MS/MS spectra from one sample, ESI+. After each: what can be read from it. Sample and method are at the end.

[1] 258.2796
strong (>30%): 58.0654 [C3H8N+] 258.2791 [C16H36NO+ (precursor)]
medium (5-30%): 62.0602 [C2H8NO+] 131.9233 186.0555 215.8993
Call: The ion is C16H36NO+. Retention 6.9 min.

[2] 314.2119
strong (>30%): 314.2115 [C20H28NO2+ (precursor)]
medium (5-30%): 55.0546 [C4H7+] 159.0680 [C10H9NO+•] 162.0552 [C9H8NO2+] 172.0759 [C11H10NO+]
weak (<5%): 57.0701 [C4H9+] 69.0701 [C5H9+] 132.0444 [C8H6NO+] 160.0754 [C10H10NO+] 174.0554 [C10H8NO2+] 175.0628 [C10H9NO2+•] 176.0711 [C10H10NO2+] 184.0758 [C12H10NO+] 186.0917 [C12H12NO+] 188.0708 [C11H10NO2+] 198.0916 [C13H12NO+] 216.1025 [C13H14NO2+] 296.2013 [C20H26NO+]
Call: Ion C20H28NO2+, likely [M+H]+ of C20H27NO2; structure open. Class: Quinolines and derivatives. Retention 7.0 min.
Possible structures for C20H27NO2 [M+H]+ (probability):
- 1-hydroxy-2-[(Z)-undec-4-enyl]quinolin-4-one, CCCCCCC=CCCCc1cc(=O)c2ccccc2n1O, p=45%
- something else, p=55%

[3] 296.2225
strong (>30%): 254.2116 [C15H28NO2+]
medium (5-30%): 57.0702 [C4H9+] 69.0701 [C5H9+] 77.1035 83.0857 [C6H11+] 109.9249 114.0917 [C6H12NO+] 140.1441 [C9H18N+] 154.1234 [C9H16NO+] 214.9937 219.8210 226.2164 [C14H28NO+] 236.1991
weak (<5%): 55.0544 [C4H7+] 60.8884 106.9070
Call: The ion is C17H30NO3+. Retention 7.1 min.

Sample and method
Organism: Pseudomonas aeruginosa
Instrument: Q Exactive
Medium: Lysogeny Broth (LB)
Material: culture
Strain: isolate VVP39
Health: cystic fibrosis clinical isolate
Extract: ethyl acetate then methanol
Title: P aeruginosa specialized metabolome
